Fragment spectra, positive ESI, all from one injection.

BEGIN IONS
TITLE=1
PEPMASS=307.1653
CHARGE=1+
70.065 1
84.081 13 C5H10N+
91.054 4
98.097 4
119.049 14 C8H7O+
130.087 14 C6H12NO2+
143.118 1
147.044 100 C9H7O2+
161.129 40 C7H17N2O2+
261.160 1
307.165 11 C16H23N2O4+ (precursor)
END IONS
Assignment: Ion C16H23N2O4+, likely [M+H]+ of C16H22N2O4; structure open. RT 478 s.

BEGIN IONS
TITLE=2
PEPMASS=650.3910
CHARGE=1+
70.066 28 C4H8N+
85.029 18 C4H5O2+
86.097 12 C5H12N+
97.029 11 C5H5O2+
121.065 13 C8H9O+
157.102 15 C12H13+
159.117 12 C12H15+
253.196 30 C19H25+
271.206 31 C19H27O+
381.279 19 C26H37O2+
410.307 33 C27H40NO2+
428.317 41 C27H42NO3+
590.370 100 C33H52NO8+
650.394 83 C35H56NO10+ (precursor)
END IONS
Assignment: Ion C35H56NO10+, likely [M+H]+ of C35H55NO10; structure open. Likely class: Steroids and steroid derivatives. RT 490 s.

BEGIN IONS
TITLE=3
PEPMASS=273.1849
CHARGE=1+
81.070 25 C6H9+
93.070 20 C7H9+
105.070 19 C8H9+
119.086 12 C9H11+
131.086 24 C10H11+
133.101 13 C10H13+
139.076 18 C8H11O2+
145.102 23 C11H13+
157.102 20 C12H13+
159.117 20 C12H15+
161.133 26 C12H17+
171.117 14 C13H15+
213.164 78 C16H21+
273.186 100 C18H25O2+ (precursor)
END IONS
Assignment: The ion is C18H25O2+. RT 520 s.

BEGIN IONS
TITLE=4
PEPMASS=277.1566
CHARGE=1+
70.066 41 C4H8N+
86.097 44 C5H12N+
103.054 2
104.053 15
116.071 2
120.081 55 C8H10N+
130.087 100 C6H12NO2+
144.066 1
147.048 11
164.074 40
169.134 3
180.102 2
217.137 2
277.155 13 C15H21N2O3+ (precursor)
END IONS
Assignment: Ion C15H21N2O3+, likely [M+H]+ of C15H20N2O3; structure open. Likely class: Carboxylic acids and derivatives. RT 483 s.
Structure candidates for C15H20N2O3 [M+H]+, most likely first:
COC(=O)C1CCCN1C(=O)C(N)Cc1ccccc1 (in silico) 14%
not listed 86%

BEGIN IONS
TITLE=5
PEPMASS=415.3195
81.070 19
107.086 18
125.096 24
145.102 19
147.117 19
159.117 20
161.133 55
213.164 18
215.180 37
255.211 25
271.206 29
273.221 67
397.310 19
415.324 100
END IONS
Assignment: Unassigned. RT 517 s.

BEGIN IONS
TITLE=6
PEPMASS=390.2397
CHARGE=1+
70.066 100 C4H8N+
86.097 19 C5H12N+
104.053 3
120.081 32 C8H10N+
146.118 13 C7H16NO2+
169.134 5 C9H17N2O+
183.149 3
217.134 47 C13H17N2O+
228.033 2
243.170 3
245.129 22 C14H17N2O2+
277.157 2
293.186 12 C16H25N2O3+
390.239 4 C21H32N3O4+ (precursor)
END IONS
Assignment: Ion C21H32N3O4+, likely [M+H]+ of C21H31N3O4; structure open. Likely class: Carboxylic acids and derivatives. RT 515 s.
Structure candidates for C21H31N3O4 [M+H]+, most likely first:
COC(=O)C(CC(C)C)NC(=O)C(Cc1ccccc1)NC(=O)C1CCCN1 (in silico) 11%
CCC(C)C(NC(=O)C(Cc1ccccc1)NC(=O)C1CCCN1)C(=O)OC (in silico) 6%
not listed 83%

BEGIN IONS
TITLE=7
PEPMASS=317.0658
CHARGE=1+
93.034 1 C6H5O+
153.018 10 C7H5O4+
165.018 1 C8H5O4+
201.055 1 C12H9O3+
228.042 2
229.050 4 C13H9O4+
245.044 2 C13H9O5+
246.053 3 C13H10O5+•
257.044 3 C14H9O5+
273.040 3 C14H9O6+
274.047 7 C14H10O6+•
285.039 6 C15H9O6+
302.042 23 C15H10O7+•
317.066 100 C16H13O7+ (precursor)
END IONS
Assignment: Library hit: Tamarixetin; C16H12O7; [M+H]+; COc1ccc(-c2oc3cc(O)cc(O)c3c(=O)c2O)cc1O. Ambiguous: Isorhamnetin (COc1cc(-c2oc3cc(O)cc(O)c3c(=O)c2O)ccc1O) fits too. Belongs to Phenylpropanoids and polyketides / Flavonoids. RT 508 s.

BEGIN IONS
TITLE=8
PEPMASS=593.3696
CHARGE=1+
81.070 100 C6H9+
85.029 77 C4H5O2+
99.081 42 C6H11O+
123.117 33 C9H15+
145.101 33 C11H13+
157.102 42 C12H13+
159.117 34 C12H15+
211.149 32 C16H19+
213.164 83 C16H21+
271.170 33 C18H23O2+
273.185 63 C18H25O2+
395.295 35 C27H39O2+
413.306 72 C27H41O3+
593.367 88 C33H53O9+ (precursor)
END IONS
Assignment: The ion is C33H53O9+. Likely class: Steroids and steroid derivatives. RT 528 s.

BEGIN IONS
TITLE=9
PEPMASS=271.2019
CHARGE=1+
70.066 46 C4H8N+
72.081 4 C4H10N+
84.081 4
86.097 3
91.054 11 C7H7+
93.070 4 C7H9+
95.086 5 C7H11+
116.071 100 C5H10NO2+
156.139 21 C9H18NO+
174.149 7 C9H20NO2+
243.201 5
254.175 3
254.231 2
271.202 85 C14H27N2O3+ (precursor)
END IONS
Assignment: Ion C14H27N2O3+, likely [M+H]+ of C14H26N2O3; structure open. Likely class: Carboxylic acids and derivatives. RT 473 s.
Structure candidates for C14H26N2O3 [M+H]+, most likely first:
NCCCCCCCCC(=O)N1CCCC1C(=O)O (in silico) 17%
C=CCC(NC(=O)CCC(CCN)C(C)C)C(=O)O 3%
not listed 80%

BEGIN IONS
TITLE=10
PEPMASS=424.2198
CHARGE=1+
70.066 21 C4H8N+
86.097 11 C5H12N+
116.071 12 C5H10NO2+
136.076 11 C8H10NO+
140.144 8 C9H18N+
158.093 9 C6H12N3O2+
166.050 29 C8H8NO3+
175.119 44 C6H15N4O2+
180.066 7 C9H10NO3+
196.097 11 C10H14NO3+
201.124 13 C9H17N2O3+
204.102 33 C12H14NO2+
222.113 67 C12H16NO3+
424.219 100 C19H30N5O6+ (precursor)
END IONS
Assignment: Ion C19H30N5O6+, likely [M+H]+ of C19H29N5O6; structure open. Likely class: Carboxylic acids and derivatives. RT 490 s.

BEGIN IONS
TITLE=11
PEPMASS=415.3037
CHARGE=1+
70.066 72 C4H8N+
72.081 20 C4H10N+
86.097 41 C5H12N+
112.087 27 C5H10N3+
116.071 10 C5H10NO2+
140.082 8 C6H10N3O+
146.118 8 C7H16NO2+
157.109 9 C6H13N4O+
183.150 11 C10H19N2O+
210.161 5 C11H20N3O+
215.140 7 C10H19N2O3+
225.172 36 C11H21N4O+
398.277 10 C19H36N5O4+
415.304 100 C19H39N6O4+ (precursor)
END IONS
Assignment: Ion C19H39N6O4+, likely [M+H]+ of C19H38N6O4; structure open. Likely class: Polypeptides. RT 474 s.

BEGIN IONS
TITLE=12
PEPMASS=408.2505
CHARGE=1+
72.081 22 C4H10N+
84.045 4 C4H6NO+
86.097 100 C5H12N+
119.049 5 C8H7O+
120.081 18 C8H10N+
136.076 46 C8H10NO+
137.060 8 C8H9O2+
179.071 16 C10H11O3+
185.165 37 C10H21N2O+
196.097 31 C10H14NO3+
213.160 13 C11H21N2O2+
215.140 6 C10H19N2O3+
249.160 14 C14H21N2O2+
295.165 6 C15H23N2O4+
END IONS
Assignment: Ion C21H34N3O5+, likely [M+H]+ of C21H33N3O5; structure open. Likely class: Polypeptides. RT 491 s.

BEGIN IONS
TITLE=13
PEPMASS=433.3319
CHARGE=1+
81.070 49 C6H9+
95.086 34 C7H11+
109.101 24 C8H13+
113.096 30 C7H13O+
131.086 27 C10H11+
133.101 28 C10H13+
145.101 21 C11H13+
157.102 30 C12H13+
159.117 28 C12H15+
213.164 100 C16H21+
273.185 85 C18H25O2+
291.196 26 C18H27O3+
397.311 42 C27H41O2+
415.321 45 C27H43O3+
END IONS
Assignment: The ion is C27H45O4+. RT 521 s.

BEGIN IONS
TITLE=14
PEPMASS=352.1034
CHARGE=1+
87.044 8 C4H7O2+
103.054 4
120.081 100 C8H10N+
136.040 5 C7H6NO2+
146.060 14 C9H8NO+
148.076 6 C9H10NO+
154.050 7 C7H8NO3+
175.087 4
188.071 47 C11H10NO2+
204.066 100 C11H10NO3+
205.098 27
222.077 66 C11H12NO4+
240.087 7 C11H14NO5+
352.103 17 C16H18NO8+ (precursor)
END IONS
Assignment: Level 4: C16H18NO8+. RT 495 s.

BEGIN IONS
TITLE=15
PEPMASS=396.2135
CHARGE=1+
70.066 8 C4H8N+
84.081 33 C5H10N+
86.097 5 C5H12N+
129.102 8 C6H13N2O+
136.076 4 C8H10NO+
144.102 32 C7H14NO2+
153.042 4
161.129 30 C7H17N2O2+
164.107 7 C10H14NO+
190.087 52 C11H12NO2+
208.097 100 C11H14NO3+
350.208 22 C18H28N3O4+
378.203 5 C19H28N3O5+
396.213 45 C19H30N3O6+ (precursor)
END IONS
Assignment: Ion C19H30N3O6+, likely [M+H]+ of C19H29N3O6; structure open. Likely class: Carboxylic acids and derivatives. RT 482 s.

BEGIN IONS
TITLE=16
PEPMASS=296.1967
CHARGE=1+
72.081 28 C4H10N+
84.045 6 C4H6NO+
95.061 100 C5H7N2+
112.087 59 C5H10N3+
120.081 14 C8H10N+
121.084 17
166.087 5 C9H12NO2+
167.090 8
180.139 7 C11H18NO+
208.170 47 C13H22NO+
218.166 7 C13H20N3+
236.176 43 C13H22N3O+
279.243 22
296.197 51 C15H26N3O3+ (precursor)
END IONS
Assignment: Formula only (level 4): ion C15H26N3O3+; adduct uncertain. RT 487 s.

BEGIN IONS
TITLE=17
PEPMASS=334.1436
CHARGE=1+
70.066 8 C4H8N+
81.070 9 C6H9+
84.045 29 C4H6NO+
86.097 17 C5H12N+
104.053 25 C4H10NS+
120.058 100 C8H8O+•
123.117 14 C9H15+
130.086 8 C6H12NO2+
143.118 15 C7H15N2O+
144.066 57 C6H10NO3+
146.063 7 C6H12NOS+
147.048 8 C6H11O2S+
161.093 38 C6H13N2O3+
164.074 19 C6H14NO2S+
END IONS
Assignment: Ion C13H24N3O5S+, likely [M+H]+ of C13H23N3O5S; structure open. RT 487 s.
Structure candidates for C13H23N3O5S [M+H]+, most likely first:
COC(=O)C(CCC(N)=O)NC(=O)C(CCSC)NC(C)=O (in silico) 14%
not listed 86%

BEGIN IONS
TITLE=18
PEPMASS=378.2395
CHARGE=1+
70.066 2
72.081 100 C4H10N+
85.029 3
86.097 8 C5H12N+
110.071 3
120.081 76 C8H10N+
129.055 3
132.102 5 C6H14NO2+
171.150 49 C9H19N2O+
180.102 48 C10H14NO2+
199.144 18 C10H19N2O2+
219.150 13 C13H19N2O+
247.145 4
279.171 6 C15H23N2O3+
END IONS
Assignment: Ion C20H32N3O4+, likely [M+H]+ of C20H31N3O4; structure open. Likely class: Polypeptides. RT 507 s.
Structure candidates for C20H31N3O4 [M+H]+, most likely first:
COC(=O)C(Cc1ccccc1)NC(=O)C(NC(=O)C(N)C(C)C)C(C)C (in silico) 22%
not listed 78%

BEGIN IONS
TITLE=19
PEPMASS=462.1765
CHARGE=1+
85.029 3
91.054 3
97.029 1
119.049 10 C8H7O+
121.065 2
137.060 4 C8H9O2+
147.044 100 C9H7O2+
163.039 7 C9H7O3+
300.123 22 C17H18NO4+
END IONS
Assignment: The ion is C23H28NO9+. Likely class: Organooxygen compounds. RT 512 s.

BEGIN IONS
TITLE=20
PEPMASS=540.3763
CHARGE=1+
70.066 85 C4H8N+
86.097 46 C5H12N+
141.102 10 C7H13N2O+
146.118 8 C7H16NO2+
169.097 10 C8H13N2O2+
183.150 3
199.181 19 C11H23N2O+
227.176 13 C12H23N2O2+
243.171 100 C12H23N2O3+
278.136 1
282.181 2
285.095 4
298.212 3
314.207 19 C15H28N3O4+
END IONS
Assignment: Ion C27H50N5O6+, likely [M+H]+ of C27H49N5O6; structure open. Likely class: Polypeptides. RT 514 s.

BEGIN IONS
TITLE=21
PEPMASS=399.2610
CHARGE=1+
70.066 100 C4H8N+
72.081 13 C4H10N+
86.097 28 C5H12N+
116.071 3
132.102 3
143.118 3
169.134 4 C9H17N2O+
183.150 31 C10H19N2O+
189.124 6 C8H17N2O3+
197.129 3
211.145 21 C11H19N2O2+
229.155 43 C11H21N2O3+
286.176 12 C13H24N3O4+
399.262 9 C19H35N4O5+ (precursor)
END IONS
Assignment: Ion C19H35N4O5+, likely [M+H]+ of C19H34N4O5; structure open. RT 473 s.
Structure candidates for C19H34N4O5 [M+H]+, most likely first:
CCC(C)C(NC(=O)C1CCCN1C(=O)C(NC(=O)C(C)N)C(C)C)C(=O)O 18%
CC(C)CC(NC(=O)C1CCCN1C(=O)C(NC(=O)C(C)N)C(C)C)C(=O)O (in silico) 4%
not listed 78%

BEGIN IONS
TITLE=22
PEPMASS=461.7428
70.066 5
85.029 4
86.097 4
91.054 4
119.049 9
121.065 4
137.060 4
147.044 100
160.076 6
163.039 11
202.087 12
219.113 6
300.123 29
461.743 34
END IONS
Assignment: Unassigned. RT 514 s.

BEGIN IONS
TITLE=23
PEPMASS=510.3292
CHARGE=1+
70.066 100 C4H8N+
72.081 4 C4H10N+
84.081 4 C5H10N+
86.097 19 C5H12N+
110.072 5 C5H8N3+
120.081 5 C8H10N+
141.102 9 C7H13N2O+
169.098 13 C8H13N2O2+
183.150 39 C10H19N2O+
201.124 7 C9H17N2O3+
211.145 30 C11H19N2O2+
229.155 54 C11H21N2O3+
282.181 26 C14H24N3O3+
300.192 14 C14H26N3O4+
END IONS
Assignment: Ion C25H44N5O6+, likely [M+H]+ of C25H43N5O6; structure open. Likely class: Polypeptides. RT 492 s.

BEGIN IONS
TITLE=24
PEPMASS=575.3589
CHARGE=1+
81.070 11 C6H9+
85.029 8 C4H5O2+
107.086 5 C8H11+
145.101 6 C11H13+
157.102 8 C12H13+
171.118 5 C13H15+
181.123 6 C11H17O2+
211.149 7 C16H19+
213.164 23 C16H21+
251.180 6 C19H23+
269.190 7 C19H25O+
395.295 8 C27H39O2+
413.305 9 C27H41O3+
575.359 100 C33H51O8+ (precursor)
END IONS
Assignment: The ion is C33H51O8+. RT 528 s.

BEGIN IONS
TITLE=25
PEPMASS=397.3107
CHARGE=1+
81.070 19 C6H9+
95.086 12 C7H11+
105.070 14 C8H9+
107.086 10 C8H11+
109.101 12 C8H13+
145.101 10 C11H13+
157.102 11 C12H13+
159.117 10 C12H15+
213.164 14 C16H21+
215.180 10 C16H23+
225.164 12 C17H21+
253.159 16 C18H21O+
379.300 24 C27H39O+
397.311 100 C27H41O2+ (precursor)
END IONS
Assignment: The ion is C27H41O2+. RT 520 s.

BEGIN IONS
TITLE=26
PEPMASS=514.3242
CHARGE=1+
70.066 100 C4H8N+
72.081 6 C4H10N+
74.060 4 C3H8NO+
86.097 16 C5H12N+
101.071 7 C4H9N2O+
141.102 9 C7H13N2O+
169.098 9 C8H13N2O2+
173.129 4
187.109 5 C8H15N2O3+
187.144 42 C9H19N2O2+
215.140 38 C10H19N2O3+
229.155 96 C11H21N2O3+
286.176 4
300.192 19 C14H26N3O4+
END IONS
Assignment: Ion C24H44N5O7+, likely [M+H]+ of C24H43N5O7; structure open. Likely class: Polypeptides. RT 485 s.

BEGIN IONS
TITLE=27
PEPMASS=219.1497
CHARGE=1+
72.081 12 C4H10N+
89.108 2
103.054 11 C8H7+
131.049 100 C9H7O+
202.123 43 C13H16NO+
219.150 13 C13H19N2O+ (precursor)
END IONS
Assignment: The ion is C13H19N2O+. Likely class: Cinnamic acids and derivatives. RT 481 s.

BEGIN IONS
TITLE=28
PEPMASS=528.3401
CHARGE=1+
70.066 100 C4H8N+
74.060 4
86.097 13 C5H12N+
101.071 6 C4H9N2O+
141.102 8 C7H13N2O+
142.123 3
146.118 7 C7H16NO2+
169.097 9 C8H13N2O2+
187.144 36 C9H19N2O2+
215.140 13 C10H19N2O3+
229.155 7 C11H21N2O3+
243.171 94 C12H23N2O3+
286.176 3
314.207 16 C15H28N3O4+
END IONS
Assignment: Ion C25H46N5O7+, likely [M+H]+ of C25H45N5O7; structure open. Likely class: Polypeptides. RT 501 s.

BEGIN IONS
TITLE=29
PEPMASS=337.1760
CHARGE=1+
84.081 7 C5H10N+
89.039 2
98.097 2
117.034 8 C8H5O+
130.087 7 C6H12NO2+
145.029 44 C9H5O2+
149.060 3
161.129 25 C7H17N2O2+
177.055 100 C10H9O3+
337.176 10 C17H25N2O5+ (precursor)
END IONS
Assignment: Ion C17H25N2O5+, likely [M+H]+ of C17H24N2O5; structure open. RT 483 s.
Structure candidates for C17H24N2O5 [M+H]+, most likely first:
CNC(CCCCNC(=O)C=Cc1ccc(O)c(OC)c1)C(=O)O (in silico) 9%
CNCCCCC(NC(=O)C=Cc1ccc(O)c(OC)c1)C(=O)O (in silico) 6%
not listed 85%

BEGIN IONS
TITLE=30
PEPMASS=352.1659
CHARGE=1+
120.081 20 C8H10N+ phenylalanine immonium
130.065 37 C9H8N+ indolylmethyl (quinolinium)
132.081 41 C9H10N+ (piece *Cc1c[nH]c2ccccc12)
142.066 5 C10H8N+
144.081 50 C10H10N+
146.060 15 C9H8NO+
159.092 100 C10H11N2+ tryptophan immonium
160.076 5 C10H10NO+
170.060 24 C11H8NO+
188.071 3 C11H10NO2+
204.066 5
222.077 3
307.144 2 C19H19N2O2+
335.139 42 C20H19N2O3+
END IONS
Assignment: Neutral formula C20H21N3O3 ([M+H]+); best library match Trp-Phe, SMILES NC(Cc1c[nH]c2ccccc12)C(=O)NC(Cc1ccccc1)C(=O)O. Belongs to Organic acids and derivatives / Carboxylic acids and derivatives. RT 499 s.

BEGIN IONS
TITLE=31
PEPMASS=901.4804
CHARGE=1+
85.029 100 C4H5O2+
91.039 21
97.029 43 C5H5O2+
121.101 20 C9H13+
127.039 31 C6H7O3+
145.050 28 C6H9O4+
147.117 18 C11H15+
157.102 29 C12H13+
159.117 22 C12H15+
253.195 96 C19H25+
271.206 53 C19H27O+
397.311 20 C27H41O2+
415.322 37 C27H43O3+
901.481 24 C45H73O18+ (precursor)
END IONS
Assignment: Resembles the [M+H-H2O]+ spectrum of Protodeltonin (CC(CCC1(O)OC2CC3C4CC=C5CC(OC6OC(CO)C(OC7OC(CO)C(O)C(O)C7O)C(O)C6OC6OC(C)C(O)C(O)C6O)CCC5(C)C4CCC3(C)C2C1C)COC1OC(CO)C(O)C(O)C1O, m/z 1047.5371); the precursor differs by -C6H10O4. That gives C45H73O18+. The link is tentative. RT 528 s.

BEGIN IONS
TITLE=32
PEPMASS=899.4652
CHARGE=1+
81.070 29 C6H9+
85.029 100 C4H5O2+
97.029 46 C5H5O2+
107.086 13 C8H11+
125.096 16 C8H13O+
127.039 37 C6H7O3+
131.086 14 C10H11+
145.050 27 C6H9O4+
157.102 22 C12H13+
213.164 39 C16H21+
251.180 17 C19H23+
395.295 40 C27H39O2+
413.306 59 C27H41O3+
899.466 33 C45H71O18+ (precursor)
END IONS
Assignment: The ion is C45H71O18+. Likely class: Steroids and steroid derivatives. RT 527 s.

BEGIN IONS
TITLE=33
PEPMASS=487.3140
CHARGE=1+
70.066 5 C4H8N+
86.097 100 C5H12N+
107.086 4
135.044 4 C8H7O2+
135.081 12 C9H11O+
145.029 3
146.118 12 C7H16NO2+
163.039 30 C9H7O3+
163.075 4
181.086 3
183.113 4 C9H15N2O2+
201.124 9 C9H17N2O3+
229.119 10 C10H17N2O4+
259.202 8 C13H27N2O3+
END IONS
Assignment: The ion is C23H43N4O7+. Likely class: Polypeptides. RT 521 s.

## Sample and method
Source: Solanum lycopersicum
MS platform: Q Exactive
Preparation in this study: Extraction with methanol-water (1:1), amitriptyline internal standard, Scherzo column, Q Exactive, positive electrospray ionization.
Material: Locular Tissue
Extract: methanol-water (1:1)
Method: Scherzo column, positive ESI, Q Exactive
Data set: Tomato Endophyte Positive Mode
Repository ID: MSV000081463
